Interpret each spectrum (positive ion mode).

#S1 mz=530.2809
333.191 38
315.180 9
229.144 100 C12H21O4+
217.144 8 C11H21O4+
173.117 35 C9H17O3+
155.107 7 C9H15O2+
125.096 22 C8H13O+
119.086 7 C9H11+
109.102 49 C8H13+
107.086 9 C8H11+
99.045 12 C5H7O2+
97.102 24 C7H13+
95.086 7 C7H11+
93.070 8 C7H9+
91.055 8 C7H7+
87.045 93 C4H7O2+
86.097 7
85.029 9 C4H5O2+
83.086 11 C6H11+
81.071 20 C6H9+
79.055 13 C6H7+
71.050 9 C4H7O+
70.066 8
69.071 7 C5H9+
67.055 51 C5H7+
59.050 24 C3H7O+
57.034 17 C3H5O+
55.055 32 C4H7+
Call: C22H44NO13+; most likely C22H40O13 as [M+NH4]+. No structure assigned. (p = 0.95). CE 27.5.

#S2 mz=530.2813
333.191 35
315.180 8
229.143 100 C12H21O4+
217.143 9
173.117 34 C9H17O3+
155.107 7 C9H15O2+
125.096 24 C8H13O+
119.086 7 C9H11+
109.102 45 C8H13+
107.086 9 C8H11+
99.045 10 C5H7O2+
97.102 19 C7H13+
95.086 7 C7H11+
91.055 8 C7H7+
87.045 84 C4H7O2+
86.097 7
85.029 8 C4H5O2+
83.086 10 C6H11+
81.071 17 C6H9+
79.055 15 C6H7+
74.097 9
71.050 7 C4H7O+
70.066 8
69.071 6 C5H9+
67.055 48 C5H7+
59.050 24 C3H7O+
57.034 13 C3H5O+
55.055 27 C4H7+
Call: C22H44NO13+; most likely C22H40O13 as [M+NH4]+. No structure assigned. (p = 0.95). CE 27.5.

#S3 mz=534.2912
534.290 100 precursor
516.280 4
516.186 5
374.254 12 C19H36NO6+
356.243 17
338.232 6
326.233 5
290.211 7 C18H28NO2+
167.070 4 C9H11O3+
146.081 18 C6H12NO3+
144.066 7 C6H10NO3+
132.066 7 C5H10NO3+
110.061 3 C6H8NO+
97.065 5 C6H9O+
97.029 6 C5H5O2+
94.066 4 C6H8N+
93.071 4 C7H9+
85.029 9 C4H5O2+
81.071 5 C6H9+
80.050 4 C5H6N+
79.055 4 C6H7+
74.061 9 C3H8NO+
72.045 4 C3H6NO+
71.050 5 C4H7O+
70.066 6 C4H8N+
69.034 5 C4H5O+
67.055 5 C5H7+
60.045 12 C2H6NO+
Call: Ion formula C25H44NO11+; adduct and structure open. (p = 0.98). CE 27.5.

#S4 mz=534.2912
534.291 100 precursor
516.279 6
402.250 3 C20H36NO7+
374.254 17 C19H36NO6+
356.243 10
338.232 4
326.234 3 C18H32NO4+
290.211 6
146.081 19 C6H12NO3+
144.066 7 C6H10NO3+
132.066 6 C5H10NO3+
128.071 3 C6H10NO2+
110.060 4 C6H8NO+
97.029 7 C5H5O2+
94.066 4 C6H8N+
93.071 3 C7H9+
85.029 6 C4H5O2+
81.071 3 C6H9+
80.050 3 C5H6N+
79.055 2 C6H7+
74.061 7 C3H8NO+
73.029 2 C3H5O2+
72.045 4 C3H6NO+
70.066 3 C4H8N+
69.034 4 C4H5O+
67.055 3 C5H7+
60.045 11 C2H6NO+
57.034 3 C3H5O+
Call: Ion formula C25H44NO11+; adduct and structure open. (p = 0.98). CE 27.5.

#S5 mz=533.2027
353.138 12
341.138 27
321.112 10
309.111 10
289.086 4
281.117 9
261.091 4 C18H13O2+
249.091 5 C17H13O2+
199.076 8 C13H11O2+
191.070 10 C11H11O3+
187.076 22 C12H11O2+
175.076 24 C11H11O2+
167.070 100 C9H11O3+
161.060 10 C10H9O2+
159.080 5 C11H11O+
152.047 4
133.065 7 C9H9O+
131.049 6
129.070 6 C10H9+
123.045 5
115.055 4
107.050 14
105.070 9 C8H9+
103.055 5
91.055 6
85.029 5 C4H5O2+
79.055 8
70.066 5
Call: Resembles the [M+H-H2O]+ spectrum of Dehydrodiconiferyl alcohol 4-O-beta-D-glucopyranoside (COc1cc(C2Oc3c(OC)cc(C=CCO)cc3C2CO)ccc1OC1OC(CO)C(O)C(O)C1O, m/z 503.1912); the precursor differs by +CH2O. That gives C27H33O11+. The formula is firmer than the structure. CE 27.5.

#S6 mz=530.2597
333.170 7
309.097 1
187.133 16 C10H19O3+
169.122 6 C10H17O2+
165.055 1
151.112 7 C10H15O+
147.044 100 C9H7O2+
133.101 10 C10H13+
119.049 15 C8H7O+
109.102 5 C8H13+
107.086 3
105.070 4
93.071 1
91.055 8 C7H7+
85.065 10 C5H9O+
85.029 1
81.071 3
79.055 1
71.050 6 C4H7O+
69.034 1
67.055 4
Call: C25H40NO11+; most likely C25H36O11 as [M+NH4]+. No structure assigned. (p = 0.98). CE 27.5.

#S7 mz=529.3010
367.249 56 C21H35O5+
349.237 69 C21H33O4+
275.201 100 C18H27O2+
149.096 29 C10H13O+
145.101 21 C11H13+
133.101 30 C10H13+
131.086 23 C10H11+
125.096 20 C8H13O+
121.102 23 C9H13+
119.086 30 C9H11+
109.102 21 C8H13+
107.086 42 C8H11+
105.070 45 C8H9+
97.102 20 C7H13+
97.065 37 C6H9O+
97.029 24 C5H5O2+
95.086 29 C7H11+
93.070 44 C7H9+
91.055 46 C7H7+
85.029 30 C4H5O2+
83.086 19 C6H11+
81.071 68 C6H9+
79.055 51 C6H7+
69.071 33 C5H9+
67.055 54 C5H7+
61.029 32 C2H5O2+
55.055 28 C4H7+
55.019 25 C3H3O+
Call: Ion formula C27H45O10+; adduct and structure open. (p = 0.95). CE 27.5.
Structure candidates for C27H44O10 [M+H]+, most likely first: CCC=CCC1C(=O)C=CC1CCCCCCCC(=O)OCC(O)COC1OC(CO)C(O)C(O)C1O, p=0.11; other, p=0.89

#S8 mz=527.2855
527.286 43 precursor
365.232 68
291.196 52 C18H27O3+
273.185 46 C18H25O2+
253.144 34 C14H21O4+
151.112 46 C10H15O+
133.101 86 C10H13+
131.086 29 C10H11+
127.039 27 C6H7O3+
109.102 58 C8H13+
107.086 52 C8H11+
107.049 30 C7H7O+
105.070 63 C8H9+
97.029 38 C5H5O2+
95.086 40 C7H11+
95.050 34 C6H7O+
93.070 61 C7H9+
91.055 76 C7H7+
85.029 40 C4H5O2+
83.050 33 C5H7O+
81.071 100 C6H9+
81.034 57 C5H5O+
79.055 67 C6H7+
69.071 28 C5H9+
69.034 40 C4H5O+
67.055 89 C5H7+
57.034 37 C3H5O+
55.055 32 C4H7+
Call: Ion formula C27H43O10+; adduct and structure open. (p = 0.94). CE 27.5.

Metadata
Study organism: Broussonetia papyrifera
MS platform: Q Exactive
Dataset: Reference metabolome of Broussonetia papyrifera, several tissues, redundant spectra removed
